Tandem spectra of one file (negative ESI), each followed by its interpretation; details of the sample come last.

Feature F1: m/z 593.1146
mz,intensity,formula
133.030,5,C8H5O2-
151.004,4,
175.040,2,
255.030,3,
284.033,8,
285.040,100,C15H9O6-
286.044,5,
593.112,40,C26H25O16- (precursor)
ID: C26H25O16-; most likely C26H26O16 as [M-H]-. No structure assigned. Likely class: Flavonoids. (p = 0.99). Collision energy 27.5.

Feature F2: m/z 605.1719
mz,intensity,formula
57.034,3,C3H5O-
59.014,18,C2H3O2-
71.014,18,C3H3O2-
72.993,5,C2HO3-
73.029,4,C3H5O2-
75.009,20,C2H3O3-
83.014,3,
85.030,24,C4H5O2-
87.009,8,C3H3O3-
89.024,5,C3H5O3-
95.014,5,C5H3O2-
99.009,10,C4H3O3-
103.003,3,
113.024,24,C5H5O3-
117.019,3,
134.037,55,C8H6O2-•
135.045,7,C8H7O2-
137.024,5,C7H5O3-
149.061,14,C9H9O2-
150.032,4,
160.016,7,
161.024,5,C9H5O3-
165.056,4,C9H9O3-
175.039,10,
178.027,10,C9H6O4-•
179.034,4,
193.050,47,C10H9O4-
231.051,3,
249.061,28,C9H13O8-
253.071,3,
267.071,26,
381.118,3,
425.109,13,C19H21O11-
443.119,82,C19H23O12-
444.122,5,
605.171,100,C25H33O17- (precursor)
ID: C25H33O17-; most likely C25H34O17 as [M-H]-. No structure assigned. (p = 0.99). Collision energy 27.5.

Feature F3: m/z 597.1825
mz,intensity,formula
59.014,25,C2H3O2-
71.014,6,C3H3O2-
73.029,4,C3H5O2-
87.009,9,C3H3O3-
111.009,8,C5H3O3-
112.988,4,
121.029,6,C7H5O2-
122.038,9,
146.037,3,
149.024,29,C8H5O3-
150.032,86,C8H6O3-•
151.039,5,
164.048,12,C9H8O3-•
165.056,100,C9H9O3-
166.027,4,
173.009,3,
174.017,4,
179.035,3,
179.071,11,C10H11O3-
180.043,9,
181.050,5,C9H9O4-
194.058,4,
195.066,56,C10H11O4-
209.081,3,
261.039,3,
262.047,6,
265.071,3,
277.072,9,C14H13O6-
312.100,9,
327.123,36,C19H19O5-
337.093,25,C16H17O8-
375.144,15,
461.146,21,C23H25O10-
533.166,4,
579.172,12,C27H31O14- (loss of H2O)
597.182,82,C27H33O15- (precursor)
ID: Composition C27H33O15-; not identified further. (p = 0.95). Collision energy 27.5.

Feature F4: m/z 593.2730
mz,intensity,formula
61.988,4,
71.007,2,
78.959,64,O3P-
96.970,13,H2O4P-
152.996,52,C3H6O5P-
209.118,5,C12H17O3-
223.000,2,
241.012,30,C6H10O8P-
277.217,45,C18H29O2-
278.221,2,
284.031,2,
285.040,20,C15H9O6-
315.049,8,C9H16O10P-
413.210,5,C21H34O6P-
593.273,100,C27H46O12P- (precursor)
ID: Fragments are those of a lysophosphatidylinositol. Mass fits LPI 18:3, C27H47O12P, as [M-H]-. Collision energy 27.5.

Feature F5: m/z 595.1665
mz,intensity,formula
57.034,6,C3H5O-
59.014,4,
65.003,4,
71.014,3,
81.035,4,C5H5O-
83.014,7,C4H3O2-
93.034,5,C6H5O-
107.014,5,
124.016,3,
125.024,55,C6H5O3-
133.029,3,
139.040,2,
149.025,3,
151.004,15,
152.011,6,
153.019,12,C7H5O4-
167.035,3,
172.053,5,
173.061,10,C11H9O2-
175.040,3,
177.056,3,
178.999,11,
181.014,3,
201.055,5,C12H9O3-
215.071,14,C13H11O3-
241.050,2,
243.066,10,
259.061,99,C14H11O5-
260.064,3,
269.046,9,C15H9O5-
283.062,14,C16H11O5-
287.056,100,C15H11O6-
288.059,4,
301.071,8,C16H13O6-
567.171,34,C26H31O14- (loss of CO)
595.163,38,C27H31O15- (precursor)
ID: C27H31O15-; most likely C27H32O15 as [M-H]-. No structure assigned. Likely class: Flavonoids. (p = 0.98). Collision energy 27.5.
Chance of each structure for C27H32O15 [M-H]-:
  7% CC1OC(OC2C(Oc3cc(O)c4c(c3)OC(c3ccc(O)cc3)C(O)C4=O)OC(CO)C(O)C2O)C(O)C(O)C1O
  4% CC1OC(OCC2OC(Oc3cc(O)cc4c3C(=O)C(O)(Cc3ccc(O)cc3)O4)C(O)C(O)C2O)C(O)C(O)C1O
  89% other

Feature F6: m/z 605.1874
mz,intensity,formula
57.034,3,
59.014,13,C2H3O2-
61.988,3,
71.014,8,C3H3O2-
75.009,5,C2H3O3-
85.029,4,
87.009,3,
89.024,3,
96.960,3,
101.024,5,C4H5O3-
113.024,5,C5H5O3-
119.049,3,
121.029,5,C7H5O2-
125.024,8,C6H5O3-
173.045,2,
175.040,7,C10H7O3-
187.025,4,
190.063,3,
222.052,3,
251.072,3,
263.070,3,
267.069,3,
269.082,9,C16H13O4-
279.066,5,
281.081,7,C17H13O4-
291.064,4,
294.089,6,
297.077,33,C17H13O5-
309.077,36,C18H13O5-
309.113,12,C19H17O4-
312.100,30,C18H16O5-•
323.093,5,C19H15O5-
324.100,26,C19H16O5-•
327.123,100,C19H19O5-
328.127,6,
339.123,82,C20H19O5-
ID: C29H33O14-; most likely C29H34O14 as [M-H]-. No structure assigned. (p = 0.96). Collision energy 27.5.

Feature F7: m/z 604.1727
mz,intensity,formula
57.034,3,
59.014,3,
69.035,4,
69.995,3,
69.999,3,
70.030,2,
71.014,4,C3H3O2-
85.030,42,C4H5O2-
87.045,5,C4H7O2-
96.045,100,C5H6NO-
97.029,5,C5H5O2-
99.009,4,C4H3O3-
112.040,4,C5H6NO2-
113.025,2,
115.040,3,
128.035,8,C5H6NO3-
129.019,11,C5H5O4-
140.035,3,
141.019,3,
142.015,12,C5H4NO4-
158.046,36,C6H8NO4-
159.030,4,C6H7O5-
172.025,3,
200.057,2,
202.035,16,C7H8NO6-
218.068,5,C8H12NO6-
219.051,5,C8H11O7-
262.056,62,C9H12NO8-
263.059,3,
ID: Composition C21H34NO19-; not identified further. (p = 0.97). Collision energy 27.5.

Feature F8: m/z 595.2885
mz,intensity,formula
78.959,63,O3P-
96.970,12,H2O4P-
152.996,92,C3H6O5P-
171.006,3,
209.118,5,C12H17O3-
223.001,10,C6H8O7P-
241.012,24,C6H10O8P-
279.233,62,C18H31O2-
280.236,4,
315.048,14,C9H16O10P-
595.288,100,C27H48O12P- (precursor)
ID: [M-H]- of LPI 18:2, C27H49O12P (rule-based lipid annotation). Collision energy 27.5.

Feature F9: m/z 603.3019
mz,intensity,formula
59.014,54,C2H3O2-
61.988,25,
71.014,15,C3H3O2-
78.959,7,
83.014,5,C4H3O2-
87.009,4,
89.024,10,C3H5O3-
96.960,5,
97.066,5,C6H9O-
99.009,5,C4H3O3-
101.024,14,C4H5O3-
111.083,4,
113.025,8,C5H5O3-
123.045,6,C7H7O2-
125.098,4,C8H13O-
163.113,6,C11H15O-
169.123,18,C10H17O2-
171.103,24,C9H15O3-
185.118,9,C10H17O3-
191.143,9,
194.203,4,
207.104,5,C12H15O3-
209.118,26,C12H17O3-
211.133,10,C12H19O3-
218.132,4,
225.112,4,
227.129,7,C12H19O4-
228.977,4,
245.190,16,
253.092,43,
289.181,100,C18H25O3-
301.110,4,
307.191,87,C18H27O4-
308.195,5,
603.305,32,C29H47O13- (precursor)
ID: Composition C29H47O13-; not identified further. (p = 0.95). Collision energy 27.5.

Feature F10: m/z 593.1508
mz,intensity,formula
59.014,4,
71.014,3,
85.029,2,
93.034,2,C6H5O-
113.024,1,
117.035,5,C8H5O-
135.045,2,C8H7O2-
161.024,2,C9H5O3-
163.040,1,C9H7O3-
175.040,1,C10H7O3-
177.055,1,
191.035,1,C10H7O4-
282.053,2,
283.060,2,
285.039,3,
295.061,4,C17H11O5-
296.069,3,
297.077,20,C17H13O5-
307.062,2,C18H11O5-
309.076,2,C18H13O5-
311.057,3,C17H11O6-
323.055,4,
325.071,9,C18H13O6-
328.060,3,
335.054,2,
337.071,3,C19H13O6-
353.066,41,C19H13O7-
354.069,3,
365.067,5,C20H13O7-
383.077,25,C20H15O8-
384.080,2,
395.076,3,
413.091,2,
473.108,10,C23H21O11-
503.119,3,C24H23O12- (loss of C3H6O3)
593.150,100,C27H29O15- (precursor)
ID: Vicenin 2, C27H30O15, [M-H]-, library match (level 2). SMILES O=c1cc(-c2ccc(O)cc2)oc2c(C3OC(CO)C(O)C(O)C3O)c(O)c(C3OC(CO)C(O)C(O)C3O)c(O)c12. Class: Phenylpropanoids and polyketides / Flavonoids. Collision energy 27.5.

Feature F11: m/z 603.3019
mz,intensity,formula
59.014,40,C2H3O2-
61.988,6,
71.014,13,C3H3O2-
83.014,3,
85.029,2,
89.024,7,C3H5O3-
97.066,4,C6H9O-
101.025,11,C4H5O3-
113.024,6,C5H5O3-
123.045,3,
125.097,8,C8H13O-
137.097,5,C9H13O-
161.045,4,
163.112,8,C11H15O-
171.102,6,C9H15O3-
179.056,3,
185.118,11,C10H17O3-
191.144,7,C13H19O-
207.102,3,
209.118,26,C12H17O3-
211.134,6,C12H19O3-
225.113,4,
227.128,4,
237.113,6,
245.191,16,C17H25O-
253.093,43,C9H17O8-
263.200,5,
283.061,5,
289.181,100,C18H25O3-
290.185,5,
291.950,2,
307.191,91,C18H27O4-
308.194,7,
445.206,2,
496.571,3,
543.275,4,
ID: Composition C29H47O13-; not identified further. (p = 0.95). Collision energy 27.5.

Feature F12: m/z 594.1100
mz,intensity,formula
59.014,19,C2H3O2-
61.988,76,
71.014,4,
85.030,2,
101.025,2,
113.025,2,
268.037,46,C15H8O5-•
269.040,3,
283.061,100,C16H11O5-
284.065,6,
285.039,6,
286.043,5,
489.342,6,
490.346,3,
507.354,2,
ID: Precursor ion composition C25H24NO16-; no structure assigned. Collision energy 27.5.

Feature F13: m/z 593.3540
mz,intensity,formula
57.034,2,
59.014,100,C2H3O2-
61.988,17,
71.014,20,C3H3O2-
73.029,8,C3H5O2-
75.009,5,C2H3O3-
83.014,5,C4H3O2-
85.030,12,C4H5O2-
88.988,2,
89.025,4,C3H5O3-
95.014,2,
99.009,3,
101.024,12,C4H5O3-
113.024,12,C5H5O3-
119.035,2,
125.024,2,
133.029,2,
143.035,3,
151.003,2,
161.046,4,C6H9O5-
283.061,2,
284.032,9,
284.065,2,
285.040,54,
286.043,3,
299.260,2,
345.302,6,C20H41O4-
489.343,54,C26H49O8-
490.346,4,
507.353,17,
533.303,4,
549.361,4,
ID: Composition C29H53O12-; not identified further. (p = 0.96). Collision energy 27.5.

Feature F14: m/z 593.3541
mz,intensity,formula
59.014,100,C2H3O2-
61.988,7,
71.014,16,C3H3O2-
73.029,5,C3H5O2-
83.014,5,C4H3O2-
85.030,9,C4H5O2-
87.009,3,
95.014,2,
99.009,3,
101.024,9,C4H5O3-
113.025,7,C5H5O3-
133.029,3,
284.033,9,
285.040,60,
286.043,4,
299.258,2,
345.302,7,C20H41O4-
489.343,79,C26H49O8-
490.346,6,
507.353,24,C26H51O9- (loss of C3H2O3)
549.365,6,C28H53O10- (loss of CO2)
ID: C29H53O12-; most likely C29H54O12 as [M-H]-. No structure assigned. (p = 0.93). Collision energy 27.5.

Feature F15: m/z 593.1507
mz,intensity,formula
107.014,2,
133.029,2,
151.004,4,
199.040,2,
211.039,2,
227.035,22,C13H7O4-
229.051,3,C13H9O4-
255.030,40,
256.036,5,
257.045,2,C14H9O5-
284.032,66,C15H8O6-•
285.040,73,C15H9O6-
286.044,3,
593.151,100,C27H29O15- (precursor)
ID: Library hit: kaempferol-3-O-rutinoside; C27H30O15; [M-H]-; CC1OC(OCC2OC(Oc3c(-c4ccc(O)cc4)oc4cc(O)cc(O)c4c3=O)C(O)C(O)C2O)C(O)C(O)C1O. The isomer Kaempferol-3-O-glucoside-3''-rhamnoside (CC1OC(OC2C(O)C(CO)OC(Oc3c(-c4ccc(O)cc4)oc4cc(O)cc(O)c4c3=O)C2O)C(O)C(O)C1O) fits about as well. Collision energy 27.5.

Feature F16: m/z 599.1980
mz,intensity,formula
59.014,3,
61.988,29,
71.014,2,
85.030,2,
108.022,50,C6H4O2-•
109.030,13,C6H5O2-
121.030,2,
151.004,3,
152.011,94,C7H4O4-•
153.019,5,C7H5O4-
155.108,16,C9H15O2-
163.040,3,
178.998,2,
199.097,3,
241.071,3,
285.061,2,
301.035,10,C15H9O7-
399.093,10,C17H19O11-
417.103,20,C17H21O12-
599.197,100,C27H35O15- (precursor)
ID: Composition C27H35O15-; not identified further. (p = 0.99). Collision energy 27.5.

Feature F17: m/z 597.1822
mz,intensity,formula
59.014,5,C2H3O2-
71.014,8,C3H3O2-
73.030,4,C3H5O2-
85.029,4,C4H5O2-
87.009,19,C3H3O3-
100.017,4,
111.009,12,C5H3O3-
122.037,7,
123.009,4,
149.024,20,C8H5O3-
150.032,69,C8H6O3-•
151.040,6,C8H7O3-
161.024,4,C9H5O3-
164.048,9,C9H8O3-•
165.056,80,C9H9O3-
166.027,4,
173.009,4,C6H5O6-
179.035,4,C9H7O4-
179.071,5,
180.042,6,
181.051,5,C9H9O4-
191.034,5,C10H7O4-
194.058,5,
195.066,33,C10H11O4-
209.082,6,C11H13O4-
221.082,5,C12H13O4-
262.048,5,
265.072,4,C13H13O6-
277.071,9,C14H13O6-
337.092,27,C16H17O8-
369.134,6,C21H21O6-
461.145,24,C23H25O10-
533.166,7,C26H29O12- (loss of CH2O2 + H2O)
537.258,4,
579.171,17,C27H31O14- (loss of H2O)
597.181,100,C27H33O15- (precursor)
ID: Composition C27H33O15-; not identified further. (p = 0.95). Collision energy 27.5.

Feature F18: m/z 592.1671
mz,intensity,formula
57.034,9,C3H5O-
59.014,11,C2H3O2-
71.014,18,C3H3O2-
75.009,13,C2H3O3-
84.879,4,
85.030,8,C4H5O2-
87.009,4,C3H3O3-
88.040,72,C3H6NO2-
89.024,5,C3H5O3-
99.008,5,C4H3O3-
101.024,4,C4H5O3-
114.020,6,C4H4NO3-
115.004,12,C4H3O4-
119.050,24,C8H7O-
120.044,4,
125.024,8,C6H5O3-
129.020,7,C5H5O4-
132.030,100,C4H6NO4-
133.048,4,
140.149,4,
145.030,6,C9H5O2-
163.040,28,C9H7O3-
177.041,32,C6H9O6-
195.051,47,C6H11O7-
250.047,7,
250.072,92,C12H12NO5-
255.030,6,
284.034,4,
285.037,5,
295.227,4,
341.088,85,C15H17O9-
353.066,6,
383.079,5,
415.867,4,
425.464,4,
508.781,4,
ID: Ion formula probably C27H30NO14-. (p = 0.57). Collision energy 27.5.

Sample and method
Study organism: Robinia pseudoacacia
MS platform: Q Exactive
Dataset: Reference metabolome of Robinia pseudoacacia, several tissues, redundant spectra removed
